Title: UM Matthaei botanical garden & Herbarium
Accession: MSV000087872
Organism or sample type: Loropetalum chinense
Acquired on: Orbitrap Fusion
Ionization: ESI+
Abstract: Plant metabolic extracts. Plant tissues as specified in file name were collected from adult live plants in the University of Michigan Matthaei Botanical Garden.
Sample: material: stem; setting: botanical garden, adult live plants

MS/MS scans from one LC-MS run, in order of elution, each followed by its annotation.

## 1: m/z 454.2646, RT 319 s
• 85.029 → 100 = C4H5O2+
• 129.054 → 53 = C6H9O3+
• 71.050 → 36 = C4H7O+
• 69.070 → 21 = C5H9+
• 145.049 → 15 = C6H9O4+
• 127.039 → 14 = C6H7O3+
• 111.117 → 13 = C8H15+
• 111.044 → 12 = C6H7O2+
• 83.050 → 11 = C5H7O+
• 147.065 → 6 = C6H11O4+
• 163.060 → 5 = C6H11O5+
• 97.029 → 5 = C5H5O2+
• 255.085 → 5
• 57.034 → 4 = C3H5O+
Call: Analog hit: 1-Octen-3-yl primeveroside | C=CC(CCCCC)OC1OC(COC2OCC(O)C(O)C2O)C(O)C(O)C1O | [M+NH4]+ | delta +14.0157 | +CH2. So [M+NH4]+ of C20H36O10. Likely change: one more CH2 (methylated form or homolog). The link is tentative.

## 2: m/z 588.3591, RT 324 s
• 201.112 → 100 = C10H17O4+
• 245.137 → 27
• 289.165 → 23 = C14H25O6+
• 133.086 → 19 = C6H13O3+
• 89.060 → 19 = C4H9O2+
• 337.712 → 15
• 333.190 → 12
• 553.325 → 5
• 177.112 → 5 = C8H17O4+
• 487.489 → 4
• 178.206 → 4
• 245.907 → 4
• 262.859 → 4
• 183.101 → 4
• 421.240 → 4
• 337.671 → 4
• 128.024 → 3
Call: Likely formula C26H50O13 ([M+NH4]+, ion C26H54NO13+). Likely class: Fatty Acyls. Confidence 0.96.
Candidates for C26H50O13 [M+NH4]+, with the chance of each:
- O=C(CCCCCCC(=O)OCCOCCOCCOCCOCCO)OCCOCCOCCOCCO (in silico), p=19%
- not listed, p=81%

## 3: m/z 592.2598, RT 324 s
• 285.060 → 100 = C12H13O8+
• 153.018 → 80 = C7H5O4+
• 97.029 → 33 = C5H5O2+
• 115.039 → 15 = C5H7O3+
• 171.028 → 11 = C7H7O5+
• 69.034 → 4
Call: Likely formula C26H38O14 ([M+NH4]+, ion C26H42NO14+). Confidence 0.96.

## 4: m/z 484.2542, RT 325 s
• 121.101 → 100 = C9H13+
• 167.106 → 54 = C10H15O2+
• 93.070 → 41 = C7H9+
• 311.148 → 37 = C16H23O6+
• 149.096 → 28 = C10H13O+
• 287.165 → 20 = C18H23O3+
• 107.086 → 17 = C8H11+
• 119.085 → 15 = C9H11+
• 269.153 → 13
• 121.065 → 11 = C8H9O+
• 431.206 → 11 = C24H31O7+ (2 H2O + NH3 lost)
• 191.106 → 11 = C12H15O2+
• 75.044 → 10 = C3H7O2+
• 127.039 → 7 = C6H7O3+
• 293.137 → 7
• 213.127 → 7 = C15H17O+
• 57.034 → 6 = C3H5O+
• 151.075 → 5 = C9H11O2+
• 139.112 → 5 = C9H15O+
• 95.086 → 5 = C7H11+
• 83.908 → 5
• 275.129 → 4
• 79.055 → 4
• 474.727 → 4
• 85.029 → 4
• 241.158 → 4
Call: Likely formula C24H34O9 ([M+NH4]+, ion C24H38NO9+). Likely class: Saccharolipids. Confidence 0.99.

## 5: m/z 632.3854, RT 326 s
• 201.112 → 100 = C10H17O4+
• 89.060 → 27 = C4H9O2+
• 245.139 → 25 = C12H21O5+
• 289.165 → 25 = C14H25O6+
• 133.086 → 17 = C6H13O3+
• 337.675 → 10
• 337.711 → 10
• 333.191 → 10 = C16H29O7+
• 177.111 → 7
• 310.745 → 6
• 57.983 → 4
• 73.108 → 4
Call: Likely formula C28H54O14 ([M+NH4]+, ion C28H58NO14+). Confidence 0.96.
Candidates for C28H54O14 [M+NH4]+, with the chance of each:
- O=C(CCCCCCC(=O)OCCOCCOCCOCCOCCO)OCCOCCOCCOCCOCCO (in silico), p=13%
- O=C(O)CCCCCCC(=O)OCCOCCOCCOCCOCCOCCOCCOCCOCCOCCO (in silico), p=6%
- not listed, p=81%

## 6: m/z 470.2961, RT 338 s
• 215.127 → 100 = C11H19O4+
• 259.153 → 17
• 435.258 → 12 = C21H39O9+ (H2O + NH3 lost)
• 303.180 → 10
• 89.060 → 6 = C4H9O2+
• 347.207 → 5
• 337.739 → 5
• 133.086 → 4 = C6H13O3+
Call: Likely formula C21H40O10 ([M+NH4]+, ion C21H44NO10+). Confidence 0.98.
Candidates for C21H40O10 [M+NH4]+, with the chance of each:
- O=C(O)CCCCCCCC(=O)OCCOCCOCCOCCOCCOCCO (in silico), p=21%
- not listed, p=79%

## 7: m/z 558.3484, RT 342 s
• 215.127 → 100 = C11H19O4+
• 259.153 → 19 = C13H23O5+
• 303.179 → 17 = C15H27O6+
• 89.060 → 15 = C4H9O2+
• 133.086 → 11 = C6H13O3+
• 347.206 → 8
• 523.310 → 8 = C25H47O11+ (H2O + NH3 lost)
• 391.232 → 4
Call: Likely formula C25H48O12 ([M+NH4]+, ion C25H52NO12+). Confidence 1.00.
Candidates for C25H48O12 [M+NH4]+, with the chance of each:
- O=C(O)CCCCCCCC(=O)OCCOCCOCCOCCOCCOCCOCCOCCO (in silico), p=13%
- O=C(CCCCCCCC(=O)OCCOCCOCCOCCO)OCCOCCOCCOCCO (in silico), p=9%
- not listed, p=78%

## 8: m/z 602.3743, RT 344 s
• 215.127 → 100 = C11H19O4+
• 259.154 → 19 = C13H23O5+
• 303.179 → 19 = C15H27O6+
• 89.060 → 18 = C4H9O2+
• 133.086 → 13 = C6H13O3+
• 347.206 → 8
• 567.336 → 6 = C27H51O12+ (H2O + NH3 lost)
• 177.112 → 5 = C8H17O4+
• 391.231 → 3
Call: Likely formula C27H52O13 ([M+NH4]+, ion C27H56NO13+). Confidence 0.98.
Candidates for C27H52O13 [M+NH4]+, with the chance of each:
- O=C(O)CCCCCCCC(=O)OCCOCCOCCOCCOCCOCCOCCOCCOCCO (in silico), p=15%
- O=C(CCCCCCCC(=O)OCCOCCOCCOCCOCCO)OCCOCCOCCOCCO (in silico), p=7%
- not listed, p=78%

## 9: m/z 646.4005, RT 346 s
• 215.127 → 100 = C11H19O4+
• 89.060 → 24 = C4H9O2+
• 259.153 → 23 = C13H23O5+
• 303.179 → 19 = C15H27O6+
• 133.086 → 17 = C6H13O3+
• 347.206 → 8 = C17H31O7+
• 177.112 → 5 = C8H17O4+
• 611.365 → 4 = C29H55O13+ (H2O + NH3 lost)
• 391.232 → 3
• 241.143 → 3
Call: Likely formula C29H56O14 ([M+NH4]+, ion C29H60NO14+). Confidence 0.99.
Candidates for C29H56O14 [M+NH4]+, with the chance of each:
- O=C(O)CCCCCCCC(=O)OCCOCCOCCOCCOCCOCCOCCOCCOCCOCCO (in silico), p=16%
- not listed, p=84%

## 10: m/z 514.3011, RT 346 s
• 317.211 → 100 = C20H29O3+
• 271.205 → 77 = C19H27O+
• 299.201 → 26
• 337.729 → 8
• 253.195 → 6 = C19H25+
• 289.215 → 6 = C19H29O2+
• 337.766 → 6
• 153.091 → 4 = C9H13O2+
• 243.210 → 4
• 216.143 → 3
Call: Likely formula C26H40O9 ([M+NH4]+, ion C26H44NO9+). Confidence 0.98.

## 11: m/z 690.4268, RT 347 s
• 215.127 → 100 = C11H19O4+
• 89.060 → 26 = C4H9O2+
• 259.154 → 23 = C13H23O5+
• 133.086 → 20 = C6H13O3+
• 303.180 → 18 = C15H27O6+
• 347.206 → 8 = C17H31O7+
• 177.112 → 6 = C8H17O4+
• 391.232 → 4
• 241.143 → 3
• 655.388 → 3
Call: Likely formula C31H60O15 ([M+NH4]+, ion C31H64NO15+). Confidence 0.99.
Candidates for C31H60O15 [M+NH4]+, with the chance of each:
- O=C(O)CCCCCCCC(=O)OCCOCCOCCOCCOCCOCCOCCOCCOCCOCCOCCO (in silico), p=20%
- not listed, p=80%

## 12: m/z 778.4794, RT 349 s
• 215.127 → 100 = C11H19O4+
• 89.060 → 38 = C4H9O2+
• 133.086 → 24 = C6H13O3+
• 259.153 → 24 = C13H23O5+
• 303.180 → 17 = C15H27O6+
• 337.730 → 10
• 745.598 → 5
• 177.112 → 5 = C8H17O4+
• 337.768 → 4
• 391.233 → 4
• 125.096 → 4
• 241.144 → 4
• 244.988 → 3
• 337.695 → 3
• 129.973 → 3
• 110.949 → 3
• 87.045 → 3
Call: Likely formula C35H68O17 ([M+NH4]+, ion C35H72NO17+). Confidence 0.97.
Candidates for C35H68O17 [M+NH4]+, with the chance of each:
- O=C(O)CCCCCCCC(=O)OCCOCCOCCOCCOCCOCCOCCOCCOCCOCCOCCOCCOCCO (in silico), p=22%
- not listed, p=78%
